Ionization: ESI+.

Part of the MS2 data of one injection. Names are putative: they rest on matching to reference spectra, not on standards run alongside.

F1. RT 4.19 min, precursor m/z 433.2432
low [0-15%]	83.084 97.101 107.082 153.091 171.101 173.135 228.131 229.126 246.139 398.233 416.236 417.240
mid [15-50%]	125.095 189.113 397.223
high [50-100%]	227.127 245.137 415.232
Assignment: Best ion formula, uncertain: C21H37O9+.
Peak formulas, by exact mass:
- 415.232 = C21H35O8+ loss of H2O
- 245.137 = C12H21O5+
- 227.127 = C12H19O4+
- 171.101 = C9H15O3+
- 153.091 = C9H13O2+
- 125.095 = C8H13O+
- 97.101 = C7H13+

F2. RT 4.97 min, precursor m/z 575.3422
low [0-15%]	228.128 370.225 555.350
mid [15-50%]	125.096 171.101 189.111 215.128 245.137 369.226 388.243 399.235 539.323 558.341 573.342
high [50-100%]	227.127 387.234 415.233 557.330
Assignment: C29H51O11+; most likely C29H50O11 as [M+H]+. No structure assigned. (p = 0.93).
Peak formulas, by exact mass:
- 558.341 = C29H50O10+•
- 557.330 = C29H49O10+ loss of H2O
- 415.233 = C21H35O8+
- 399.235 = C21H35O7+
- 369.226 = C20H33O6+
- 245.137 = C12H21O5+
- 227.127 = C12H19O4+
- 215.128 = C11H19O4+
- 189.111 = C9H17O4+
- 171.101 = C9H15O3+
- 125.096 = C8H13O+

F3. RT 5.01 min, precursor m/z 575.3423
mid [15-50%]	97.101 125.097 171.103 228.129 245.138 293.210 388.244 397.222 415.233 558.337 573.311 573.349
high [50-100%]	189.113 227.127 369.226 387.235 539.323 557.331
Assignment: C29H51O11+; most likely C29H50O11 as [M+H]+. No structure assigned. Class: Glycerolipids. (p = 0.93).
Peak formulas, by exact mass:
- 557.331 = C29H49O10+ loss of H2O
- 415.233 = C21H35O8+
- 397.222 = C21H33O7+
- 387.235 = C20H35O7+
- 369.226 = C20H33O6+
- 293.210 = C18H29O3+
- 245.138 = C12H21O5+
- 227.127 = C12H19O4+
- 125.097 = C8H13O+
- 97.101 = C7H13+

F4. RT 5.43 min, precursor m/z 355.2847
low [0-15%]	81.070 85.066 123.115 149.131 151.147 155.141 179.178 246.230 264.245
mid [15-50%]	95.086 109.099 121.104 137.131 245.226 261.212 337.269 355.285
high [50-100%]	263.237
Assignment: Lipid MG 18:2 (C21H38O4, [M+H]+); chains and positions are not fixed. (p = 0.91).
Peak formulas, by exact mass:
- 355.285 = precursor
- 263.237 = C18H31O+ loss of C3H8O3
- 245.226 = C18H29+
- 179.178 = C13H23+
- 151.147 = C11H19+
- 137.131 = C10H17+
- 95.086 = C7H11+
- 81.070 = C6H9+

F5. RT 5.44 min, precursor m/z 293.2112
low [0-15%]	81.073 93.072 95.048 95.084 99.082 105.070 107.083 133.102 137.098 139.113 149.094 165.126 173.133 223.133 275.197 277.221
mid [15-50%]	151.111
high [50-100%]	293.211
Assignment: Composition C18H29O3+; not identified further. (p = 0.96).
Peak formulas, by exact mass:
- 293.211 = precursor
- 223.133 = C13H19O3+ loss of C5H10
- 173.133 = C13H17+
- 165.126 = C11H17O+
- 151.111 = C10H15O+
- 133.102 = C10H13+
- 105.070 = C8H9+
- 95.084 = C7H11+

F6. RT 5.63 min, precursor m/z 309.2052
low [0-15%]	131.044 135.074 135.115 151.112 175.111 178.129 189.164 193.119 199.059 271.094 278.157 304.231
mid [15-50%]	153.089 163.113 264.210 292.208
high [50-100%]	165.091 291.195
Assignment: Composition C18H29O4+; not identified further. (p = 0.93).
Peak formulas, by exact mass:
- 291.195 = C18H27O3+ loss of H2O
- 189.164 = C14H21+
- 175.111 = C12H15O+
- 165.091 = C10H13O2+
- 151.112 = C10H15O+

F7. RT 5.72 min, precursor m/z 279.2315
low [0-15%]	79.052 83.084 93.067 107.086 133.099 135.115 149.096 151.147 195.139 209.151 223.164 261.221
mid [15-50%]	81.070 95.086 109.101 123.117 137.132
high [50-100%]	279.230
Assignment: Composition C18H31O2+; not identified further. Possibly formed in the source. (p = 1.00).
Peak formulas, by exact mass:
- 279.230 = precursor
- 261.221 = C18H29O+ loss of H2O
- 151.147 = C11H19+
- 149.096 = C10H13O+
- 137.132 = C10H17+
- 123.117 = C9H15+
- 109.101 = C8H13+
- 95.086 = C7H11+
- 83.084 = C6H11+
- 81.070 = C6H9+

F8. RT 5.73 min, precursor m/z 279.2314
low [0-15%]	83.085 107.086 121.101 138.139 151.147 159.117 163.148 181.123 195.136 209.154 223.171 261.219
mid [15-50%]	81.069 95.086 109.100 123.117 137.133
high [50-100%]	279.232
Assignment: Composition C18H31O2+; not identified further. Class: Fatty Acyls. Possibly formed in the source. (p = 1.00).
Peak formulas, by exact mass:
- 279.232 = precursor
- 195.136 = C12H19O2+ loss of C6H12
- 163.148 = C12H19+
- 151.147 = C11H19+
- 123.117 = C9H15+
- 121.101 = C9H13+
- 109.100 = C8H13+
- 107.086 = C8H11+
- 95.086 = C7H11+
- 83.085 = C6H11+
- 81.069 = C6H9+

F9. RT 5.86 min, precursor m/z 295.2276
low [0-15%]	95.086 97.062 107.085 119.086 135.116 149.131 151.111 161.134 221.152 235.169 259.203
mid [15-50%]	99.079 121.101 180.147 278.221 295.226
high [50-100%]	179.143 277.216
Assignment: Lipid FA 18:3;O (C18H30O3, [M+H]+), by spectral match. Only the carbons, unsaturation and extra oxygens of the chain are known.
Peak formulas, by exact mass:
- 295.226 = precursor
- 277.216 = C18H29O2+ loss of H2O
- 235.169 = C15H23O2+ loss of C3H8O
- 179.143 = C12H19O+
- 151.111 = C10H15O+
- 149.131 = C11H17+
- 135.116 = C10H15+
- 121.101 = C9H13+
- 119.086 = C9H11+
- 107.085 = C8H11+
- 99.079 = C6H11O+
- 95.086 = C7H11+

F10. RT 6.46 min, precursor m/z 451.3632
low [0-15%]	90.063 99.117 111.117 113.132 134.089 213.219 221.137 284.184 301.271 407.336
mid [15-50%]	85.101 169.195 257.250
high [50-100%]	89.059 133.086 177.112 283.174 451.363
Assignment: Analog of Laureth-5 (CCCCCCCCCCCCOCCOCCOCCOCCOCCO); mass difference +44.0262, +C2H4O. Likely C24H50O7, observed as [M+H]+. The scaffold is a hypothesis.
Peak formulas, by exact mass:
- 451.363 = precursor
- 407.336 = C22H47O6+ loss of C2H4O
- 283.174 = C12H27O7+
- 169.195 = C12H25+
- 113.132 = C8H17+
- 111.117 = C8H15+
- 99.117 = C7H15+
- 85.101 = C6H13+

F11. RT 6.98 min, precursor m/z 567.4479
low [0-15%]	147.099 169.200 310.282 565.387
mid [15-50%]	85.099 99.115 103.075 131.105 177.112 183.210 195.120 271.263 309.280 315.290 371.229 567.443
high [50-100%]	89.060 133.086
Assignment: C30H63O9+; most likely C30H62O9 as [M+H]+. No structure assigned. Class: Organooxygen compounds. (p = 0.94).
Peak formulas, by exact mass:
- 567.443 = precursor
- 315.290 = C19H39O3+
- 271.263 = C17H35O2+
- 183.210 = C13H27+
- 177.112 = C8H17O4+
- 133.086 = C6H13O3+
- 131.105 = C7H15O2+
- 103.075 = C5H11O2+
- 89.060 = C4H9O2+
Possible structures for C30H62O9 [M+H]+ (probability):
- CCCCCCCCCCCCCCOCCOCCOCCOCCOCCOCCOCCOCCO, p=41%
- CCCCCCCCCCCCCOCCOCCOCCOCCOCCOCCOCCOCCOC, p=8%
- other, p=51%

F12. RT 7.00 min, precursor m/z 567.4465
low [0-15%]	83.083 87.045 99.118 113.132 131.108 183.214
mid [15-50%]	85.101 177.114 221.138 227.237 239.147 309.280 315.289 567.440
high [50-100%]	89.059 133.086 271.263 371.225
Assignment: C30H63O9+; most likely C30H62O9 as [M+H]+. No structure assigned. (p = 0.95).
Peak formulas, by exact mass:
- 567.440 = precursor
- 371.225 = C16H35O9+
- 315.289 = C19H39O3+
- 271.263 = C17H35O2+
- 239.147 = C10H23O6+
- 227.237 = C15H31O+
- 221.138 = C10H21O5+
- 133.086 = C6H13O3+
- 113.132 = C8H17+
- 89.059 = C4H9O2+
- 87.045 = C4H7O2+
- 85.101 = C6H13+
Possible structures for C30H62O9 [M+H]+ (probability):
- CCCCCCCCCCCCCCOCCOCCOCCOCCOCCOCCOCCOCCO, p=41%
- CCCCCCCCCCCCCOCCOCCOCCOCCOCCOCCOCCOCCOC, p=8%
- other, p=51%

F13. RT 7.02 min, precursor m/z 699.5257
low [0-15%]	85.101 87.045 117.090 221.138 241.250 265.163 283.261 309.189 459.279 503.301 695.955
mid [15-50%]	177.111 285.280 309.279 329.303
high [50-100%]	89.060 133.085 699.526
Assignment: C36H75O12+; most likely C36H74O12 as [M+H]+. No structure assigned. Class: Organooxygen compounds. (p = 0.92).
Peak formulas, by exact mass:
- 699.526 = precursor
- 459.279 = C20H43O11+
- 329.303 = C20H41O3+
- 309.279 = C20H37O2+
- 309.189 = C14H29O7+
- 265.163 = C12H25O6+
- 221.138 = C10H21O5+
- 177.111 = C8H17O4+
- 133.085 = C6H13O3+
- 117.090 = C6H13O2+
- 89.060 = C4H9O2+
- 87.045 = C4H7O2+
- 85.101 = C6H13+
Possible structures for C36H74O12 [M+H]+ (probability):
- CCCCCCCCCCCCCCOCCOCCOCCOCCOCCOCCOCCOCCOCCOCCOCCO, p=47%
- other, p=53%

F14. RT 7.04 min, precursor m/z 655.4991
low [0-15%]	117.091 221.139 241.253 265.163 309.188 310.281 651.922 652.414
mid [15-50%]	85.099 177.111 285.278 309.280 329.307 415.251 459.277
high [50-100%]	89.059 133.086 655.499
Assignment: C34H71O11+; most likely C34H70O11 as [M+H]+. No structure assigned. (p = 0.94).
Peak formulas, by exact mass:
- 655.499 = precursor
- 459.277 = C20H43O11+
- 415.251 = C18H39O10+
- 285.278 = C18H37O2+
- 265.163 = C12H25O6+
- 177.111 = C8H17O4+
- 133.086 = C6H13O3+
- 117.091 = C6H13O2+
- 89.059 = C4H9O2+
Possible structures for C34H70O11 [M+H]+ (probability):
- CCCCCCCCCCCCCCOCCOCCOCCOCCOCCOCCOCCOCCOCCOCCO, p=47%
- other, p=53%

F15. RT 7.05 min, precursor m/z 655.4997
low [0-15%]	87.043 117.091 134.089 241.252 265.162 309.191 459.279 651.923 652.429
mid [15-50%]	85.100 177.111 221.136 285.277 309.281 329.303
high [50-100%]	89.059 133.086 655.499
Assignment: C34H71O11+; most likely C34H70O11 as [M+H]+. No structure assigned. (p = 0.95).
Peak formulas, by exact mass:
- 655.499 = precursor
- 459.279 = C20H43O11+
- 329.303 = C20H41O3+
- 285.277 = C18H37O2+
- 241.252 = C16H33O+
- 177.111 = C8H17O4+
- 133.086 = C6H13O3+
- 117.091 = C6H13O2+
- 89.059 = C4H9O2+
- 87.043 = C4H7O2+
- 85.100 = C6H13+
Possible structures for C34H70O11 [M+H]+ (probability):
- CCCCCCCCCCCCCCOCCOCCOCCOCCOCCOCCOCCOCCOCCOCCO, p=47%
- other, p=53%

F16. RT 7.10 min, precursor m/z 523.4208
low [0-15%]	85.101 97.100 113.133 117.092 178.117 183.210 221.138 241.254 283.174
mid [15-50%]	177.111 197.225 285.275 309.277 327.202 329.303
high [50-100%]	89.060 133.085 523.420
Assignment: C28H59O8+; most likely C28H58O8 as [M+H]+. No structure assigned. Class: Organooxygen compounds. (p = 0.94).
Peak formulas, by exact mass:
- 523.420 = precursor
- 329.303 = C20H41O3+
- 283.174 = C12H27O7+
- 183.210 = C13H27+
- 113.133 = C8H17+
- 97.100 = C7H13+
- 85.101 = C6H13+
Possible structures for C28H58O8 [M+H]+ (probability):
- CCCCCCCCCCCCCCOCCOCCOCCOCCOCCOCCOCCO, p=45%
- other, p=55%

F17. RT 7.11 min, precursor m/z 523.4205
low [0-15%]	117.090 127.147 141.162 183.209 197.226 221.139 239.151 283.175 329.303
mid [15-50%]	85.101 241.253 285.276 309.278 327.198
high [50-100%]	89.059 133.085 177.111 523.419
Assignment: C28H59O8+; most likely C28H58O8 as [M+H]+. No structure assigned. (p = 0.93).
Peak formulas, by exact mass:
- 523.419 = precursor
- 329.303 = C20H41O3+
- 283.175 = C12H27O7+
- 197.226 = C14H29+
- 127.147 = C9H19+
- 117.090 = C6H13O2+
- 85.101 = C6H13+
Possible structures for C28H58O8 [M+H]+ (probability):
- CCCCCCCCCCCCCCOCCOCCOCCOCCOCCOCCOCCO, p=45%
- other, p=55%

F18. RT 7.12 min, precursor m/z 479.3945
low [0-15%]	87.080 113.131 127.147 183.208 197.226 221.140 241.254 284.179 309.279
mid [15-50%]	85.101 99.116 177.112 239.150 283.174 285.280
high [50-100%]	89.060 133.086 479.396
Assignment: C26H55O7+; most likely C26H54O7 as [M+H]+. No structure assigned. (p = 0.97).
Peak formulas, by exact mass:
- 479.396 = precursor
- 283.174 = C12H27O7+
- 197.226 = C14H29+
- 127.147 = C9H19+
- 113.131 = C8H17+
- 99.116 = C7H15+
- 87.080 = C5H11O+
- 85.101 = C6H13+
Possible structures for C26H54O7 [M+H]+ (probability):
- 3,6,9,12,15,18-Hexaoxadotriacontan-1-ol, CCCCCCCCCCCCCCOCCOCCOCCOCCOCCOCCO, p=47%
- other, p=53%

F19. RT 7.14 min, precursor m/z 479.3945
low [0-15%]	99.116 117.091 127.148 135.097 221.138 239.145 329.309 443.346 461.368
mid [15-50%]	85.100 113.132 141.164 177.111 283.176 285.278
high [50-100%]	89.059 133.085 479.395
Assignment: C26H55O7+; most likely C26H54O7 as [M+H]+. No structure assigned. (p = 0.97).
Peak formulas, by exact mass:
- 479.395 = precursor
- 285.278 = C18H37O2+
- 283.176 = C12H27O7+
- 141.164 = C10H21+
- 127.148 = C9H19+
- 117.091 = C6H13O2+
- 113.132 = C8H17+
- 99.116 = C7H15+
- 85.100 = C6H13+
Possible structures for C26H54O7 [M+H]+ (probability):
- 3,6,9,12,15,18-Hexaoxadotriacontan-1-ol, CCCCCCCCCCCCCCOCCOCCOCCOCCOCCOCCO, p=47%
- other, p=53%

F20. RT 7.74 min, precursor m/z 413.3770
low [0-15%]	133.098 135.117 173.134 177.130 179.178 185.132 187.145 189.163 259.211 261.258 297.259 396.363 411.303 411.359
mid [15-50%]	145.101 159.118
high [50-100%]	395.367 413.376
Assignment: Composition C29H49O+; not identified further. (p = 0.98).
Peak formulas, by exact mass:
- 413.376 = precursor
- 395.367 = C29H47+ loss of H2O
- 261.258 = C19H33+
- 189.163 = C14H21+
- 185.132 = C14H17+
- 179.178 = C13H23+
- 145.101 = C11H13+
- 135.117 = C10H15+
Possible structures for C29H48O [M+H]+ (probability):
- 4,4-dimethyl-8,14-cholestadien-3beta-ol, CC(C)CCCC(C)C1CC=C2C3=C(CCC21C)C1(C)CCC(O)C(C)(C)C1CC3, p=11%
- other, p=89%

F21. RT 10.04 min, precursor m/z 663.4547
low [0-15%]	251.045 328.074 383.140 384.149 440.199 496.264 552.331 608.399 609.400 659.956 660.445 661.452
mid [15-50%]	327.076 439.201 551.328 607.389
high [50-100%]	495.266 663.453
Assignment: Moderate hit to Tris(2,4-di-tert-butylphenyl)phosphate, CC(C)(C)c1ccc(OP(=O)(Oc2ccc(C(C)(C)C)cc2C(C)(C)C)Oc2ccc(C(C)(C)C)cc2C(C)(C)C)c(C(C)(C)C)c1; C42H63O4P as [M+H]+. The formula is firmer than the structure.
Peak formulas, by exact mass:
- 663.453 = precursor
- 608.399 = C38H57O4P+•
- 607.389 = C38H56O4P+ loss of C4H8
- 551.328 = C34H48O4P+
- 495.266 = C30H40O4P+
- 439.201 = C26H32O4P+
- 383.140 = C22H24O4P+
- 327.076 = C18H16O4P+
